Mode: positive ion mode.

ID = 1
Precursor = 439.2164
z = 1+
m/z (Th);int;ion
217.1069;11;C10H17O5+
199.0966;28;C10H15O4+
185.0809;6;C9H13O4+
173.0811;22;C8H13O4+
159.0654;5;C7H11O4+
155.0702;100;C8H11O3+
143.0703;16;C7H11O3+
143.0600;3;
141.0545;49;C7H9O3+
136.0774;3;
133.0857;4;
127.0747;6;C7H11O2+
127.0385;11;C6H7O3+
125.0594;18;C7H9O2+
119.0702;49;C5H11O3+
113.0596;14;C6H9O2+
111.0434;11;C6H7O2+
109.0285;21;C6H5O2+
101.0594;4;C5H9O2+
99.0440;56;C5H7O2+
97.0287;5;C5H5O2+
95.0490;30;C6H7O+
89.0596;5;C4H9O2+
87.0441;46;C4H7O2+
85.0285;13;C4H5O2+
83.0855;3;
81.0336;17;C5H5O+
75.0443;5;C3H7O2+
73.0651;5;C4H9O+
71.0494;6;C4H7O+
59.0495;61;C3H7O+
$$$$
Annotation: Ion formula probably C19H35O11+. (p = 0.81). Eluted at 5.6 min.

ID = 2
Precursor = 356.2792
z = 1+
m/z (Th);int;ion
338.2681;5;C20H36NO3+
320.2586;16;C20H34NO2+
308.2551;4;
297.2613;5;
296.2574;100;C18H34NO2+
278.2476;13;C18H32NO+
133.0647;11;C9H9O+
109.0649;2;
95.0852;3;
91.9249;3;
90.9766;2;
86.0601;2;
85.0646;2;
81.0699;2;
59.0495;3;
$$$$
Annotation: Ion C20H38NO4+, likely [M+H]+ of C20H37NO4; structure open. (p = 0.70). Eluted at 5.6 min.

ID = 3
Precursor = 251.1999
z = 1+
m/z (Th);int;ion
251.2008;100;precursor
233.1898;34;C16H25O+
227.1801;6;
215.1803;19;
159.1166;7;
149.1326;10;C11H17+
145.1007;7;
135.1170;22;C10H15+
133.1008;11;C10H13+
131.0852;6;C10H11+
123.1168;31;C9H15+
121.1011;27;C9H13+
119.0856;9;C9H11+
109.1012;74;C8H13+
107.0855;22;C8H11+
97.1011;9;C7H13+
97.0646;7;C6H9O+
95.0855;79;C7H11+
93.0700;22;C7H9+
91.0543;8;C7H7+
85.0646;5;C5H9O+
83.0857;6;C6H11+
81.0700;75;C6H9+
79.0544;11;C6H7+
71.0494;8;C4H7O+
69.0702;13;C5H9+
67.0545;48;C5H7+
64.0387;5;
59.0496;12;C3H7O+
55.0547;9;C4H7+
$$$$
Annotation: Composition C16H27O2+; not identified further. (p = 1.00). Eluted at 4.7 min.

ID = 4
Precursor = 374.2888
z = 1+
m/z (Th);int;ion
374.2897;72;precursor
357.2829;9;
356.2798;68;C20H38NO4+
338.2671;5;
330.8580;4;
328.2841;19;C19H38NO3+
310.2727;15;C19H36NO2+
292.3633;4;
199.0953;4;
185.0805;8;C9H13O4+
155.0705;7;C8H11O3+
151.0739;4;
141.0542;8;C7H9O3+
120.0653;6;C4H10NO3+
113.0593;5;C6H9O2+
109.0280;16;C6H5O2+
102.0548;61;C4H8NO2+
99.0437;16;C5H7O2+
95.0855;4;C7H11+
95.0488;7;C6H7O+
91.9243;5;
83.0492;5;C5H7O+
81.0701;6;C6H9+
81.0335;16;C5H5O+
74.0602;26;C3H8NO+
59.0495;19;C3H7O+
58.0656;22;C3H8N+
56.0499;100;C3H6N+
$$$$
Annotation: Ion C20H40NO5+, likely [M+H]+ of C20H39NO5; structure open. Likely class: Carboxylic acids and derivatives. (p = 0.96). Eluted at 5.1 min.

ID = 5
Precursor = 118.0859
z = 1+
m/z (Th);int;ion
118.0860;100;precursor
113.9634;4;
102.0630;1;
101.0595;27;C5H9O2+
100.0755;8;C5H10NO+
94.0116;1;
87.0440;2;C4H7O2+
87.0039;1;
85.0067;1;
83.0491;4;C5H7O+
82.0652;1;
72.9372;1;
72.0809;29;C4H10N+
60.0447;1;C2H6NO+
59.0733;7;
59.0495;5;C3H7O+
58.0655;6;C3H8N+
56.0499;9;C3H6N+
55.0546;14;C4H7+
$$$$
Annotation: Composition C5H12NO2+; not identified further. (p = 1.00). Eluted at 5.0 min.

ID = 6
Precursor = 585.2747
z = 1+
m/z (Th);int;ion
205.1061;2;
173.0807;9;C8H13O4+
156.0730;3;
155.0702;100;C8H11O3+
141.0545;11;C7H9O3+
127.0750;10;C7H11O2+
127.0387;6;C6H7O3+
125.0596;12;C7H9O2+
113.0596;2;
111.0441;3;
109.0283;7;C6H5O2+
99.0439;28;C5H7O2+
95.0490;19;C6H7O+
87.0440;2;
85.0283;7;C4H5O2+
81.0336;9;C5H5O+
75.0443;6;C3H7O2+
71.0495;2;
$$$$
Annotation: Ion formula probably C25H45O15+. (p = 0.77). Eluted at 5.7 min.

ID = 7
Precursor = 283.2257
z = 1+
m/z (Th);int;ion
283.2252;35;precursor
265.2159;100;C17H29O2+
247.2050;30;C17H27O+
231.1590;4;
219.2096;7;C16H27+
181.1580;5;C12H21O+
167.1435;6;C11H19O+
163.1480;8;C12H19+
149.1326;25;C11H17+
147.1165;5;
135.1165;23;C10H15+
133.1009;4;
131.0852;4;
125.0965;5;C8H13O+
123.1167;7;C9H15+
121.1009;26;C9H13+
111.0802;6;C7H11O+
109.1011;36;C8H13+
107.0854;21;C8H11+
97.1010;16;C7H13+
97.0645;17;C6H9O+
95.0855;56;C7H11+
93.0696;21;C7H9+
91.0538;4;C7H7+
89.0593;5;
85.0647;6;C5H9O+
83.0856;26;C6H11+
81.0699;55;C6H9+
79.0541;5;C6H7+
71.0857;5;C5H11+
71.0493;7;C4H7O+
69.0701;33;C5H9+
67.0545;30;C5H7+
57.0703;7;C4H9+
57.0339;4;C3H5O+
55.0547;15;C4H7+
$$$$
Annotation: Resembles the [M+H]+ spectrum of FA 16:1 (m/z 255.2319); the precursor differs by +CO. Likely C17H30O3, observed as [M+H]+. The link is tentative. Eluted at 5.2 min.

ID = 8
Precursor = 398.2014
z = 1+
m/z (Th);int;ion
299.0381;3;
220.9358;4;
191.0911;3;
174.0838;3;
173.0808;29;C8H13O4+
159.0651;14;C7H11O4+
156.0736;6;
155.0701;100;C8H11O3+
141.0548;27;C7H9O3+
129.0536;3;
127.0752;17;C7H11O2+
127.0388;12;C6H7O3+
125.0594;6;C7H9O2+
119.0706;3;
113.0597;17;C6H9O2+
111.0438;15;C6H7O2+
109.0281;20;C6H5O2+
101.0599;3;
99.0440;35;C5H7O2+
97.0646;4;
97.0284;13;C5H5O2+
95.0492;20;C6H7O+
87.0440;18;C4H7O2+
85.0284;17;C4H5O2+
81.0334;23;C5H5O+
75.0443;10;C3H7O2+
71.0493;6;C4H7O+
65.9242;2;
59.0495;6;C3H7O+
$$$$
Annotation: Ion C16H32NO10+, likely [M+NH4]+ of C16H28O10; structure open. (p = 0.82). Eluted at 5.2 min.

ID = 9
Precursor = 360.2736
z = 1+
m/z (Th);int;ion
360.2743;98;precursor
342.2632;71;C19H36NO4+
314.2678;17;C18H36NO3+
296.2572;17;C18H34NO2+
174.9456;3;
163.0753;18;C10H11O2+
120.0651;5;C4H10NO3+
109.0283;3;
105.0332;4;
102.0549;59;C4H8NO2+
97.0051;3;
95.0855;5;C7H11+
91.0317;4;
81.0697;5;C6H9+
74.0602;29;C3H8NO+
74.0238;8;C2H4NO2+
58.0656;26;C3H8N+
56.0499;100;C3H6N+
$$$$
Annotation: Ion C19H38NO5+, likely [M+H]+ of C19H37NO5; structure open. Likely class: Carboxylic acids and derivatives. (p = 0.92). Eluted at 4.8 min.

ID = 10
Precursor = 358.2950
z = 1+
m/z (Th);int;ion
340.2847;100;C20H38NO3+
322.2747;36;C20H36NO2+
298.2735;10;C18H36NO2+
280.2628;38;C18H34NO+
218.9794;6;
121.1011;9;C9H13+
107.8708;6;
95.0855;23;C7H11+
81.0700;13;C6H9+
67.0544;6;C5H7+
60.0449;40;C2H6NO+
60.0383;5;
57.0341;5;
$$$$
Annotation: Level 3: related to Cer 20:1;O2, with +O (+15.9949 Da). Ion C20H40NO4+, neutral C20H39NO4. Treat the relationship as a lead only. Eluted at 5.3 min.

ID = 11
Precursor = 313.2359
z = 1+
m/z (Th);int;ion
296.2287;9;
295.2258;100;C18H31O3+
278.2189;6;
277.2154;62;C18H29O2+
259.2054;9;C18H27O+
179.1428;9;C12H19O+
169.1221;28;C10H17O2+
165.1274;7;C11H17O+
163.1116;18;C11H15O+
161.1325;12;C12H17+
153.1272;10;C10H17O+
151.1116;12;C10H15O+
147.1166;6;C11H15+
145.1009;8;C11H13+
141.1272;77;
135.1167;19;C10H15+
133.1010;13;C10H13+
127.1116;14;C8H15O+
125.0959;12;C8H13O+
121.1010;12;C9H13+
119.0854;6;C9H11+
109.1011;17;C8H13+
107.0854;18;C8H11+
99.0803;40;C6H11O+
97.1011;11;C7H13+
97.0647;6;C6H9O+
95.0854;15;C7H11+
93.0698;16;C7H9+
85.0648;7;C5H9O+
83.0855;12;C6H11+
81.0699;20;C6H9+
79.0543;10;C6H7+
71.0857;37;C5H11+
71.0493;8;C4H7O+
67.0545;21;C5H7+
55.0547;7;C4H7+
$$$$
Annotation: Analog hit: FA 18:2;O | [M+H]+ | delta +15.9949 | +O. Ion C18H33O4+, neutral C18H32O4. Treat the relationship as a lead only. Eluted at 4.8 min.

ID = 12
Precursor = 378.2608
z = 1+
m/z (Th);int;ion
378.2607;90;precursor
361.2542;7;
360.2513;100;C20H35NNaO3+
337.1048;26;
324.2189;5;
155.0704;8;C8H11O3+
104.1404;4;
95.0493;5;C6H7O+
69.9073;4;
$$$$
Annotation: Composition C20H37NNaO4+; not identified further. (p = 0.91). Eluted at 5.7 min.

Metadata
Organism: Homo sapiens
Mass spectrometer: Q Exactive
Study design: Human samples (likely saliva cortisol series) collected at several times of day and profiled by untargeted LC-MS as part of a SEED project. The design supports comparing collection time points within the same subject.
Preparation in this study: C18 reversed-phase UHPLC, positive mode, Thermo Q-Exactive; 5 µL injection.
Run details: method: C18 reversed-phase, positive mode, Q Exactive; time: waking
Project: SEED - - part 1 Jan 2018
